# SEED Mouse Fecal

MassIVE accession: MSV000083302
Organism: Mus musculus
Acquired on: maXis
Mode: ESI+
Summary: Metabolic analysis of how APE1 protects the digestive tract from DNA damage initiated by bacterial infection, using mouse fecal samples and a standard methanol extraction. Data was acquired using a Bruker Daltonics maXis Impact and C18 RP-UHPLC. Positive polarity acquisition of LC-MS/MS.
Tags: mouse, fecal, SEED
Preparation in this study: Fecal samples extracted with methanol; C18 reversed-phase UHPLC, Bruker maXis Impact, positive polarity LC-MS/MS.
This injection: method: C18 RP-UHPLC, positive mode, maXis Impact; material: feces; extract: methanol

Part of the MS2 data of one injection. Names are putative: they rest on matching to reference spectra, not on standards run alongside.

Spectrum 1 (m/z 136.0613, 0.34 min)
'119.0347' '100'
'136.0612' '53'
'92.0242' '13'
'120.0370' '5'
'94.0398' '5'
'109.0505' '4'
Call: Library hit: Adenine; C5H5N5; [M+H]+; Nc1ncnc2[nH]cnc12.
Peak assignments: 136.0612 precursor | 119.0347 C5H3N4+ | 109.0505 C4H5N4+ | 94.0398 C4H4N3+ | 92.0242 C4H2N3+

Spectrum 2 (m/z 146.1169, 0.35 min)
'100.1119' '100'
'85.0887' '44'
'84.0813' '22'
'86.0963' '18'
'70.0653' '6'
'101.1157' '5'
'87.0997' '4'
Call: Ion formula C7H16NO2+; adduct and structure open.
Peak assignments: 100.1119 C6H14N+ | 86.0963 C5H12N+ | 84.0813 C5H10N+ | 70.0653 C4H8N+

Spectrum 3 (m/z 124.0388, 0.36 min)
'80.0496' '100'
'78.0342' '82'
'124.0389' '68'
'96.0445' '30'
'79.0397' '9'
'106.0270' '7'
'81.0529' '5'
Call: Putatively nicotinic acid (C6H5NO2, [M+H]+): O=C(O)c1cccnc1.
Peak assignments: 124.0389 precursor | 106.0270 C6H4NO+ | 96.0445 C5H6NO+ | 80.0496 C5H6N+ | 78.0342 C5H4N+

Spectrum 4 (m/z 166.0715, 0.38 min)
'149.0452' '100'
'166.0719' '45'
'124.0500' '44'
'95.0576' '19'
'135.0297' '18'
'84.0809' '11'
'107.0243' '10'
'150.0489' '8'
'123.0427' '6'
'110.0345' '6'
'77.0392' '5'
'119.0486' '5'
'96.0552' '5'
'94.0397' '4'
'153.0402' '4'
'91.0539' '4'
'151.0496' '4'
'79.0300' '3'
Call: C6H8N5O+; most likely C6H7N5O as [M+H]+. No structure assigned. Likely class: Imidazopyrimidines.
Peak assignments: 166.0719 precursor | 149.0452 C6H5N4O+ | 135.0297 C5H3N4O+ | 124.0500 C5H6N3O+ | 110.0345 C4H4N3O+ | 107.0243 C5H3N2O+ | 96.0552 C4H6N3+ | 94.0397 C4H4N3+
Chance of each structure for C6H7N5O [M+H]+: 7-MeG, Cn1cnc2nc(N)nc(O)c21 0.13 | 1-Methylguanine, Cn1c(N)nc2nc[nH]c2c1=O 0.09 | other 0.78

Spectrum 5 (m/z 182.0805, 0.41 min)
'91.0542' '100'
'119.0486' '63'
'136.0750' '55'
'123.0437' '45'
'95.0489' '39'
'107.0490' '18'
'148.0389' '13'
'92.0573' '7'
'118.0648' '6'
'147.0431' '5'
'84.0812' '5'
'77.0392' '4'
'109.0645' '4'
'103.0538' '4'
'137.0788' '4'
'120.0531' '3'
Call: [M+H]+, C9H11NO3, NC(Cc1ccc(O)cc1)C(=O)O, Tyrosine [level 2].
Peak assignments: 147.0431 C9H7O2+ | 136.0750 C8H10NO+ tyrosine immonium | 123.0437 C7H7O2+ | 119.0486 C8H7O+ | 118.0648 C8H8N+ | 109.0645 C7H9O+ from *Cc1ccc(O)cc1 | 107.0490 C7H7O+ hydroxybenzyl | 103.0538 C8H7+ | 95.0489 C6H7O+ from *c1ccc(O)cc1 | 91.0542 C7H7+ benzyl/tropylium | 77.0392 C6H5+ phenyl

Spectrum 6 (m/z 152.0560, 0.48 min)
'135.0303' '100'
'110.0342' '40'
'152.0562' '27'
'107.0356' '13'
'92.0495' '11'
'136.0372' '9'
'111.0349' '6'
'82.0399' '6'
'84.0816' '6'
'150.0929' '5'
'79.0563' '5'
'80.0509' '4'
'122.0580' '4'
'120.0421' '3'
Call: Ion formula C5H6N5O+; adduct and structure open. Likely class: Imidazopyrimidines.
Peak assignments: 152.0562 precursor | 135.0303 C5H3N4O+ | 110.0342 C4H4N3O+ | 107.0356 C4H3N4+ | 82.0399 C3H4N3+

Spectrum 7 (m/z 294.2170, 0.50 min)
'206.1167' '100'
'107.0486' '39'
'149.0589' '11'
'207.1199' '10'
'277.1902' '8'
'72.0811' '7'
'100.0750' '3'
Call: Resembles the [M+H]+ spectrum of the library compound (NCCCCNCCCNC(=O)C=Cc1ccccc1, m/z 276.2070); the precursor differs by +H2O. That gives C16H28N3O2+. The formula is firmer than the structure.
Peak assignments: 277.1902 C16H25N2O2+ | 206.1167 C12H16NO2+ | 149.0589 C9H9O2+ | 72.0811 C4H10N+

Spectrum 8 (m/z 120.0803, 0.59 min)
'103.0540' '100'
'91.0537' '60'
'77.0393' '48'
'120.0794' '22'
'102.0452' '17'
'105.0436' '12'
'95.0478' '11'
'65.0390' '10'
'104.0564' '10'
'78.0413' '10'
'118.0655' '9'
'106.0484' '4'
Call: Ion formula C8H10N+; adduct and structure open.
Peak assignments: 120.0794 precursor | 103.0540 C8H7+ | 91.0537 C7H7+ | 77.0393 C6H5+ | 65.0390 C5H5+

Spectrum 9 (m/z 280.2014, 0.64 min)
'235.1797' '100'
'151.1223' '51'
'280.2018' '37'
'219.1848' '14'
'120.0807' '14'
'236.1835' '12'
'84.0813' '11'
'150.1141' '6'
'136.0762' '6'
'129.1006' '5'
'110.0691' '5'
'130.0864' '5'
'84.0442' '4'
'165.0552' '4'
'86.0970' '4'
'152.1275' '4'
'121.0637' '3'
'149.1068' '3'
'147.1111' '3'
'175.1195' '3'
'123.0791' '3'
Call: Ion formula C15H26N3O2+; adduct and structure open.
Peak assignments: 280.2018 precursor | 235.1797 C14H23N2O+ | 219.1848 C14H23N2+ | 151.1223 C9H15N2+ | 136.0762 C8H10NO+ | 130.0864 C6H12NO2+ | 129.1006 C6H13N2O+ | 120.0807 C8H10N+ | 110.0691 C5H8N3+ | 84.0813 C5H10N+

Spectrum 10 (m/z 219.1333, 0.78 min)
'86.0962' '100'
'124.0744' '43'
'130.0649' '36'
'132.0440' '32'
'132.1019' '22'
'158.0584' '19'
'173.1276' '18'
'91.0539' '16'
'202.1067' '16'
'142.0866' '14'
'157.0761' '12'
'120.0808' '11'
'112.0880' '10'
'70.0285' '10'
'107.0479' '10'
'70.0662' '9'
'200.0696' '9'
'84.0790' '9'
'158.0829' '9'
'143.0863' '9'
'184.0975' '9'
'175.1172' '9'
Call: C9H19N2O4+; most likely C9H18N2O4 as [M+H]+. No structure assigned.
Peak assignments: 202.1067 C9H16NO4+ | 184.0975 C9H14NO3+ | 173.1276 C8H17N2O2+ | 142.0866 C7H12NO2+ | 132.1019 C6H14NO2+ | 130.0649 C9H8N+ | 124.0744 C7H10NO+ | 120.0808 C8H10N+ | 107.0479 C7H7O+ | 91.0539 C7H7+ | 86.0962 C5H12N+ | 84.0790 C5H10N+ | 70.0662 C4H8N+ | 70.0285 C3H4NO+

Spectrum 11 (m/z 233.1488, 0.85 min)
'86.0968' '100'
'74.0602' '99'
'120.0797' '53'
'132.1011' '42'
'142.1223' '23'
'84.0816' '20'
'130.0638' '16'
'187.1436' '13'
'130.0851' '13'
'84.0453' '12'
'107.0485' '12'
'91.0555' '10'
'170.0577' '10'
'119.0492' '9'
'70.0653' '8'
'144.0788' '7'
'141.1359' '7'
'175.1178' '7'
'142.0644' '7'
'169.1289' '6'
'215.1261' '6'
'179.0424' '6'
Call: C10H21N2O4+; most likely C10H20N2O4 as [M+H]+. No structure assigned. Likely class: Carboxylic acids and derivatives.
Peak assignments: 187.1436 C9H19N2O2+ | 144.0788 C10H10N+ | 142.1223 C8H16NO+ | 132.1011 C6H14NO2+ | 130.0851 C6H12NO2+ | 130.0638 C9H8N+ | 120.0797 C8H10N+ | 119.0492 C8H7O+ | 107.0485 C7H7O+ | 86.0968 C5H12N+ | 84.0816 C5H10N+ | 84.0453 C4H6NO+ | 74.0602 C3H8NO+ | 70.0653 C4H8N+
Chance of each structure for C10H20N2O4 [M+H]+: Thr-Ile, CCC(C)C(NC(=O)C(N)C(C)O)C(=O)O 0.18 | Threonylleucine, CC(C)CC(NC(=O)C(N)C(C)O)C(=O)O 0.06 | other 0.76

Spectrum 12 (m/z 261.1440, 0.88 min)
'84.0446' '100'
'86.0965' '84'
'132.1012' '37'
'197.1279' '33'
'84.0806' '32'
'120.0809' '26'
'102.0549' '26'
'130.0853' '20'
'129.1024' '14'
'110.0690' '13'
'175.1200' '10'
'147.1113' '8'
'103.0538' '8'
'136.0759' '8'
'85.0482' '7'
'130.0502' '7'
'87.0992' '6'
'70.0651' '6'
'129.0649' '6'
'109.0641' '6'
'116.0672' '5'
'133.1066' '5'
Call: C11H21N2O5+; most likely C11H20N2O5 as [M+H]+. No structure assigned.
Peak assignments: 197.1279 C10H17N2O2+ | 147.1113 C6H15N2O2+ | 136.0759 C8H10NO+ | 132.1012 C6H14NO2+ | 130.0853 C6H12NO2+ | 130.0502 C5H8NO3+ | 129.1024 C6H13N2O+ | 129.0649 C5H9N2O2+ | 120.0809 C8H10N+ | 109.0641 C7H9O+ | 103.0538 C8H7+ | 102.0549 C4H8NO2+ | 86.0965 C5H12N+ | 84.0806 C5H10N+ | 84.0446 C4H6NO+ | 70.0651 C4H8N+
Chance of each structure for C11H20N2O5 [M+H]+: Glu-Leu, CC(C)CC(NC(=O)C(N)CCC(=O)O)C(=O)O 0.50 | glutamylisoleucine, CCC(C)C(NC(=O)C(N)CCC(=O)O)C(=O)O 0.04 | other 0.46
